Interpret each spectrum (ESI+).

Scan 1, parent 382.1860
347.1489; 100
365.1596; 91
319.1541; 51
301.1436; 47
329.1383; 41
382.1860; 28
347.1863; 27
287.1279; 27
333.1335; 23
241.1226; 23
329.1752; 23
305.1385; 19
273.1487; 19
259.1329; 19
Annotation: Ion formula C19H28NO7+; adduct and structure open. Eluted at 362 s.

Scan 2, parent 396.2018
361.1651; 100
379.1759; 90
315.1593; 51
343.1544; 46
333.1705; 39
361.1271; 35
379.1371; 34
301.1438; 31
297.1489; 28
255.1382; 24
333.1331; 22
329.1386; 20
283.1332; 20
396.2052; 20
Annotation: Ion C20H30NO7+, likely [M+NH4]+ of C20H26O7; structure open. Eluted at 361 s.

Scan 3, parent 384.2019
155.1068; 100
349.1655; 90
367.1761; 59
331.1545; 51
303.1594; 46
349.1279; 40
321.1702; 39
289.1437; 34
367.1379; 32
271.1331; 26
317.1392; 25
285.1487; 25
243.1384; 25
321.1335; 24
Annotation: Ion C19H30NO7+, likely [M+NH4]+ of C19H26O7; structure open. Eluted at 360 s.

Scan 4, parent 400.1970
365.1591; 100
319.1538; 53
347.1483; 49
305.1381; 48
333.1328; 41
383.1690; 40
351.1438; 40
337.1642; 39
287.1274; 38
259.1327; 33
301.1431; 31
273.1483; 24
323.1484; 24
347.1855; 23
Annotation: Ion C19H30NO8+, likely [M+NH4]+ of C19H26O8; structure open. Eluted at 363 s.

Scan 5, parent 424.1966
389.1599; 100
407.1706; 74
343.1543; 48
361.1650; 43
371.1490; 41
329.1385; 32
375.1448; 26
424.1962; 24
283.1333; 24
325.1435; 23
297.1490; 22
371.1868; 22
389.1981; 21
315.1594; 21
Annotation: Ion formula C21H30NO8+; adduct and structure open. Eluted at 349 s.

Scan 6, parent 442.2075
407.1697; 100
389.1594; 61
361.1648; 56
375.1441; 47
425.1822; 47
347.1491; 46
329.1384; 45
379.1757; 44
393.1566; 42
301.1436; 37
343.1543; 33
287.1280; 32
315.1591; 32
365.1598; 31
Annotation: Ion C21H32NO9+, likely [M+NH4]+ of C21H28O9; structure open. Eluted at 362 s.

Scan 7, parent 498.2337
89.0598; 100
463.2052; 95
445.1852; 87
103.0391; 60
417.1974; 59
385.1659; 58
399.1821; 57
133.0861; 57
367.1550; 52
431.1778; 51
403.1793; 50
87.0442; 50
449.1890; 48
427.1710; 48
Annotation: Ion C24H36NO10+, likely [M+NH4]+ of C24H32O10; structure open. Eluted at 363 s.

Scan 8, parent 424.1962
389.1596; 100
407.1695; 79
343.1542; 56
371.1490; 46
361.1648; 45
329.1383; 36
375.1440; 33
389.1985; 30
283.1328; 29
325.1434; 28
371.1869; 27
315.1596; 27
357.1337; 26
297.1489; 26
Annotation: Ion C21H30NO8+, likely [M+NH4]+ of C21H26O8; structure open. Eluted at 363 s.

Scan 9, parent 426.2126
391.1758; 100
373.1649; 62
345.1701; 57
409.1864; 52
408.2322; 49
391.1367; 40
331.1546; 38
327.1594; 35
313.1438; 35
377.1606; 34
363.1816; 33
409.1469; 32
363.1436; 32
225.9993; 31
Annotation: Ion formula C21H32NO8+; adduct and structure open. Eluted at 355 s.

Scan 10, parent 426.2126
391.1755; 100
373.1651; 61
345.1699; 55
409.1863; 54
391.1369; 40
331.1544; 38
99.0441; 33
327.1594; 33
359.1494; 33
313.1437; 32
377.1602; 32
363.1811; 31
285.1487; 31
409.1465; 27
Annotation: Ion C21H32NO8+, likely [M+NH4]+ of C21H28O8; structure open. Eluted at 361 s.

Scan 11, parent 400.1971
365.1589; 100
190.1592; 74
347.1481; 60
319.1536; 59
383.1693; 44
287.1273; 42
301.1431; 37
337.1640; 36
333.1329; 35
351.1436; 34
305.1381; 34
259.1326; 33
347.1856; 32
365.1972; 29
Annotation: Ion formula C19H30NO8+; adduct and structure open. Eluted at 351 s.

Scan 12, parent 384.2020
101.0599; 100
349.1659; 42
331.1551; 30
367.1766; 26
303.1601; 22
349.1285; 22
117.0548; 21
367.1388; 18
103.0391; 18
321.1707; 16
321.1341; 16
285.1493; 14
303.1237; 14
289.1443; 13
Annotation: Ion C19H30NO7+, likely [M+NH4]+ of C19H26O7; structure open. Eluted at 348 s.

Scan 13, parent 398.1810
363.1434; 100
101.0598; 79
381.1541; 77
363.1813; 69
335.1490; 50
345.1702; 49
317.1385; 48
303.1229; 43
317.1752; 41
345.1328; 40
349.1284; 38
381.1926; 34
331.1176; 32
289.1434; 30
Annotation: Ion C19H28NO8+, likely [M+NH4]+ of C19H24O8; structure open. Eluted at 361 s.

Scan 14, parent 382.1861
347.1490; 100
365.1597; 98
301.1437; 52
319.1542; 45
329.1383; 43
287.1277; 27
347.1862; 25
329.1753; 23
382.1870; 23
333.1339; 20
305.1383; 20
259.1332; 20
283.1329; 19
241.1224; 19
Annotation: Ion C19H28NO7+, likely [M+NH4]+ of C19H24O7; structure open. Eluted at 348 s.

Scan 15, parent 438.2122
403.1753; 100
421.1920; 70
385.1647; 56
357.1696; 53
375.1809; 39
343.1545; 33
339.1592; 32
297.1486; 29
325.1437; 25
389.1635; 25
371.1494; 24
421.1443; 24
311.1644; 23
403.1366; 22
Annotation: Ion C22H32NO8+, likely [M+NH4]+ of C22H28O8; structure open. Eluted at 360 s.

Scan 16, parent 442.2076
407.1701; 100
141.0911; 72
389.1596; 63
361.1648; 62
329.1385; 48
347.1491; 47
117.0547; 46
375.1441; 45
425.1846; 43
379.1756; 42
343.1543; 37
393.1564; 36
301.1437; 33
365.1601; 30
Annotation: Ion C21H32NO9+, likely [M+NH4]+ of C21H28O9; structure open. Eluted at 356 s.

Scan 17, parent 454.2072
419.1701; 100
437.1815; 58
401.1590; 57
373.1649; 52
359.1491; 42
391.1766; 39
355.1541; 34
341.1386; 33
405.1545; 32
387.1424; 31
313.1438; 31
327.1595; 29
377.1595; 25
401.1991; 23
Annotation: Ion C22H32NO9+, likely [M+NH4]+ of C22H28O9; structure open. Eluted at 358 s.

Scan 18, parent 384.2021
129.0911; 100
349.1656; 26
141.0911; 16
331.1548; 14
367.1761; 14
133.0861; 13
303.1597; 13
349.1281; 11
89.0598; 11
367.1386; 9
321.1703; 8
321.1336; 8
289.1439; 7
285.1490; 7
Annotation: Ion C19H30NO7+, likely [M+NH4]+ of C19H26O7; structure open. Eluted at 354 s.

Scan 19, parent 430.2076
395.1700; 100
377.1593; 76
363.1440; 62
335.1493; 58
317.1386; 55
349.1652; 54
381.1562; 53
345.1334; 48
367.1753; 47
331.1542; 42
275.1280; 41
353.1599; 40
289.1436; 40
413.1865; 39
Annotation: Ion C20H32NO9+, likely [M+NH4]+ of C20H28O9; structure open. Eluted at 359 s.

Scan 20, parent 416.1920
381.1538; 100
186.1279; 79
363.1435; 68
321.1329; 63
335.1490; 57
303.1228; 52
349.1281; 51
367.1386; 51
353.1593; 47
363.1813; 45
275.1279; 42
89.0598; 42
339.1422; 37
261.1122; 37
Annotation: Ion formula C19H30NO9+; adduct and structure open. Eluted at 349 s.

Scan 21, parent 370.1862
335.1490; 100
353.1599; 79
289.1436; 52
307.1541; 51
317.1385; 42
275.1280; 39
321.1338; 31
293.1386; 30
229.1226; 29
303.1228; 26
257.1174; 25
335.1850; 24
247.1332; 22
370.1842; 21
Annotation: Ion C18H28NO7+, likely [M+NH4]+ of C18H24O7; structure open. Eluted at 364 s.

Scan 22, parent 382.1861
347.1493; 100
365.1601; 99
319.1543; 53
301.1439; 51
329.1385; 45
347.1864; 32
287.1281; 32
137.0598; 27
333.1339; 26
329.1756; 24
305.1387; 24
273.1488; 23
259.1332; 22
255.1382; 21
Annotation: Ion formula C19H28NO7+; adduct and structure open. Eluted at 355 s.

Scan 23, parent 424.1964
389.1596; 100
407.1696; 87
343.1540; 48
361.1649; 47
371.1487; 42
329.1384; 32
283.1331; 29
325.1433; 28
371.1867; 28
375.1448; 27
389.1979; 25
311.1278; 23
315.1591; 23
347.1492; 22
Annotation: Ion C21H30NO8+, likely [M+NH4]+ of C21H26O8; structure open. Eluted at 357 s.

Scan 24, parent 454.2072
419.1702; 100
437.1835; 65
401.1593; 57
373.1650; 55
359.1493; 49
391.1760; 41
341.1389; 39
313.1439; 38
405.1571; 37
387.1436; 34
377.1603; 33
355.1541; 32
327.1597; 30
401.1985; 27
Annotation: Ion C22H32NO9+, likely [M+NH4]+ of C22H28O9; structure open. Eluted at 352 s.

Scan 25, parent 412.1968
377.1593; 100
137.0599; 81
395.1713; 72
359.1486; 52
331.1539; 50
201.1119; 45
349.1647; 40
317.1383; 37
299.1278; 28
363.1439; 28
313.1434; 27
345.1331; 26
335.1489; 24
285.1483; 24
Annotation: Ion C20H30NO8+, likely [M+NH4]+ of C20H26O8; structure open. Eluted at 353 s.

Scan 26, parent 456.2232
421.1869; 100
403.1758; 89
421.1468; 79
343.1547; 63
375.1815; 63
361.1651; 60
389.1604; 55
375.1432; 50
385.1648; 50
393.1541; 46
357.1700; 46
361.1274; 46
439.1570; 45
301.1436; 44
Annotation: Ion C22H34NO9+, likely [M+NH4]+ of C22H30O9; structure open. Eluted at 351 s.

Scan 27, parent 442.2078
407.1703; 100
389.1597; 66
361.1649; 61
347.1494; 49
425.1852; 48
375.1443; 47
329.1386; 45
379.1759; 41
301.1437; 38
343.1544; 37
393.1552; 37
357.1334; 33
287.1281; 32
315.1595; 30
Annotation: Ion C21H32NO9+, likely [M+NH4]+ of C21H28O9; structure open. Eluted at 350 s.

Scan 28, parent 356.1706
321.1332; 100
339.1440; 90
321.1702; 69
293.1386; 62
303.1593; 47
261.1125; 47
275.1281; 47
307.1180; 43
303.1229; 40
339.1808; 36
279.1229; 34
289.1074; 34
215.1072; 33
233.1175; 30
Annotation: Ion C17H26NO7+, likely [M+NH4]+ of C17H22O7; structure open. Eluted at 348 s.

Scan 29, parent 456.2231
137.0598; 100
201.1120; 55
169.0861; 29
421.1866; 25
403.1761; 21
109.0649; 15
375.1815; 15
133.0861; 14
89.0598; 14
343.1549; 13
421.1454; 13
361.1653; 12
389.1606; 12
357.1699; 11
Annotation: Ion C22H34NO9+, likely [M+NH4]+ of C22H30O9; structure open. Eluted at 364 s.

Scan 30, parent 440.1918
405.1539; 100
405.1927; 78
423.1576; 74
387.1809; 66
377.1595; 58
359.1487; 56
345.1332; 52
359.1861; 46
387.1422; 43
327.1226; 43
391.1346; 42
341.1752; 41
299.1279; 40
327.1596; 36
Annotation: Ion C21H30NO9+, likely [M+NH4]+ of C21H26O9; structure open. Eluted at 355 s.

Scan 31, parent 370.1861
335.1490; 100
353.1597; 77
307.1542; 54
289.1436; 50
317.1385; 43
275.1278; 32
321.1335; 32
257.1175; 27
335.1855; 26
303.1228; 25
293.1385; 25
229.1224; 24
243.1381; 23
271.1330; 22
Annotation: Ion C18H28NO7+, likely [M+NH4]+ of C18H24O7; structure open. Eluted at 357 s.

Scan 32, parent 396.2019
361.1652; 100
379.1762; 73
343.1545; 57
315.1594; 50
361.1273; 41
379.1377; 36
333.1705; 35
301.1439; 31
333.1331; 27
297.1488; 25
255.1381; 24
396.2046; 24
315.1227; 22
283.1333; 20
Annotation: Ion C20H30NO7+, likely [M+NH4]+ of C20H26O7; structure open. Eluted at 349 s.

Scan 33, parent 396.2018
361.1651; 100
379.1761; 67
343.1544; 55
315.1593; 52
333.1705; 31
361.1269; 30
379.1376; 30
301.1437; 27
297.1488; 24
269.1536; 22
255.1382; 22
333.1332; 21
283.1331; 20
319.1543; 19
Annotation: Ion C20H30NO7+, likely [M+NH4]+ of C20H26O7; structure open. Eluted at 355 s.

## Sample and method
Source given for the study: Ocean Environmental Samples
Acquired on: Q Exactive
Method: Q Exactive
Data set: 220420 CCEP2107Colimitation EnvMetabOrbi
Keywords: Ocean
